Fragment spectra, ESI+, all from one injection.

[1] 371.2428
79.0547 272 C6H7+
81.0704 323 C6H9+
83.0861 282 C6H11+
95.0859 247 C7H11+
97.1015 440 C7H13+
107.0857 362 C8H11+
109.1014 999 C8H13+
119.0856 192 C9H11+
125.0961 559
155.1064 219 C9H15O2+
173.1173 364 C9H17O3+
199.1326 242 C11H19O3+
229.1427 288 C12H21O4+
371.2422 611 C20H35O6+ precursor
ID: Formula only (level 4): C20H34O6, [M+H]+. Observed at 247 s.

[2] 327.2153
81.0704 163 C6H9+
93.0704 217 C7H9+
95.0859 234 C7H11+
99.0808 165 C6H11O+
107.0858 999 C8H11+
109.1014 204 C8H13+
121.1013 240
125.0963 263
137.0596 187 C8H9O2+
139.1116 185 C9H15O+
149.0960 248
167.1066 835 C10H15O2+
291.1948 246 C18H27O3+ (2 H2O lost)
293.2155 349
ID: C18H31O5+; most likely C18H30O5 as [M+H]+. No structure assigned. Confidence 0.94. Observed at 248 s.

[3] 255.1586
81.0704 183 C6H9+
83.0497 232 C5H7O+
93.0703 196 C7H9+
109.1014 256 C8H13+
111.0443 831 C6H7O2+
111.0806 265 C7H11O+
121.1013 197
135.1168 370 C10H15+
153.1273 845 C10H17O+
163.1116 766 C11H15O+ (C3H8O3 lost)
181.1221 999 C11H17O2+ (C3H6O2 lost)
191.1065 729 C12H15O2+ (C2H8O2 lost)
209.1169 189 C12H17O3+ (C2H6O lost)
227.1275 914 C12H19O4+ (C2H4 lost)
ID: The ion is C14H23O4+. Confidence 1.00. Observed at 251 s.

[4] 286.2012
81.0704 282 C6H9+
93.0703 266 C7H9+
95.0505 159
95.0870 315
99.0444 889 C5H7O2+
99.0808 210 C6H11O+
107.0870 272
109.1014 378 C8H13+
111.0819 218
113.0599 999 C6H9O2+
117.0549 194 C5H9O3+
121.1028 227
125.0977 203
155.1066 307 C9H15O2+
ID: The ion is C15H28NO4+. Confidence 1.00. Observed at 258 s.

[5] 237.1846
81.0704 307 C6H9+
93.0703 197 C7H9+
105.0338 530 C7H5O+
107.0858 275 C8H11+
109.0650 308 C7H9O+
109.1014 248 C8H13+
121.1013 195
127.1117 759 C8H15O+
133.1012 446
145.1010 257
151.1116 999 C10H15O+ (C5H10O lost)
155.1065 302 C9H15O2+ (C6H10 lost)
163.0751 593
237.1846 266 C15H25O2+ precursor
ID: C15H25O2+; most likely C15H24O2 as [M+H]+. No structure assigned. Confidence 0.91. Observed at 263 s.

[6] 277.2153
81.0704 778 C6H9+
93.0703 516 C7H9+
95.0859 864 C7H11+
107.0858 755 C8H11+
109.0650 437 C7H9O+
109.1014 561 C8H13+
119.0856 319 C9H11+
121.1013 999
123.0805 366
125.0962 823
133.1012 331
135.1168 509 C10H15+
149.1324 429 C11H17+
177.1636 735 C13H21+
ID: The ion is C18H29O2+. Confidence 1.00. Observed at 271 s.

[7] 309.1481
107.0494 420 C7H7O+
133.0647 502 C9H9O+
137.0596 595 C8H9O2+
147.0439 208 C9H7O2+
147.0803 182 C10H11O+
161.0595 358 C10H9O2+
162.0674 597 C10H10O2+•
185.0959 193 C13H13O+
229.0855 204 C14H13O3+ (C6H8 lost)
235.0750 470 C16H11O2+ (C4H10O lost)
255.1011 184 C16H15O3+ (C4H6 lost)
267.1011 235 C17H15O3+ (C3H6 lost)
277.1218 194 C19H17O2+ (CH4O lost)
309.1478 999 C20H21O3+ precursor
ID: The ion is C20H21O3+. Confidence 0.98. Observed at 272 s.

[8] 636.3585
83.0861 166 C6H11+
95.0859 209 C7H11+
97.1016 299 C7H13+
107.0858 181 C8H11+
125.0962 564
189.1120 599 C9H17O4+
213.1118 235 C11H17O4+
227.1274 999 C12H19O4+
228.1308 173
245.1419 214 C15H19NO2+•
413.2168 241 C21H33O8+
415.2329 184 C21H35O8+
431.2271 323 C21H35O9+
555.3159 169 C29H47O10+ (CH7NO3 lost)
ID: The ion is C30H54NO13+. Confidence 0.98. Observed at 273 s.

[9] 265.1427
81.0704 315 C6H9+
89.0238 291 C3H5O3+
93.0703 331 C7H9+
95.0859 408 C7H11+
99.0444 328 C5H7O2+
107.0859 320 C8H11+
109.0651 370 C7H9O+
119.0857 301 C9H11+
123.0805 266
135.0804 999
187.1116 349 C13H15O+ (C2H6O3 lost)
247.1324 503 C15H19O3+ (H2O lost)
249.1885 448
265.1465 443 C15H21O4+ precursor
ID: The ion is C15H21O4+. Confidence 1.00. Observed at 274 s.

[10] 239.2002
81.0704 662 C6H9+
83.0861 265 C6H11+
95.0859 843 C7H11+
97.1015 259 C7H13+
105.0338 334
109.1014 453 C8H13+
121.1012 193
123.1169 231 C9H15+
133.1011 197
163.0752 285
203.1793 307 C15H23+ (2 H2O lost)
211.2054 999 C14H27O+ (CO lost)
212.2088 178
221.1899 213 C15H25O+ (H2O lost)
ID: The ion is C15H27O2+. Confidence 1.00. Observed at 277 s.

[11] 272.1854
81.0704 32
93.0703 42 C7H9+
95.0859 77 C7H11+
107.0858 46 C8H11+
121.1013 54
135.1168 183 C10H15+
145.1010 79 C11H13+
163.1116 322 C11H15O+
164.1150 48
181.1221 80 C11H17O2+ (C3H9NO2 lost)
209.1166 44 C12H17O3+ (C2H9NO lost)
227.1275 999 C12H19O4+ (C2H7N lost)
228.1308 159
255.1585 85 C14H23O4+ (NH3 lost)
ID: The ion is C14H26NO4+. Confidence 1.00. Observed at 282 s.

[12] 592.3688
97.1015 525 C7H13+
107.0858 164 C8H11+
125.0961 883
171.1013 266 C9H15O3+
189.1119 999 C9H17O4+
227.1274 932 C12H19O4+
228.1308 153
245.1380 271 C12H21O5+
369.2265 468 C20H33O6+
387.2372 619 C20H35O7+
388.2406 155
415.2320 328 C21H35O8+
539.3205 270 C29H47O9+ (2 H2O + NH3 lost)
557.3309 238 C29H49O10+ (H2O + NH3 lost)
ID: C29H54NO11+; most likely C29H50O11 as [M+NH4]+. No structure assigned. Confidence 1.00. Observed at 289 s.

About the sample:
Source given for the study: drinking fountain
Instrument: Q Exactive
Preparation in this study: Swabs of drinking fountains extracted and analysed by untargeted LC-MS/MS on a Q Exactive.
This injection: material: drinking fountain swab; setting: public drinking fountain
Study: Wide MS Course Human Habitat Group 5
Accession: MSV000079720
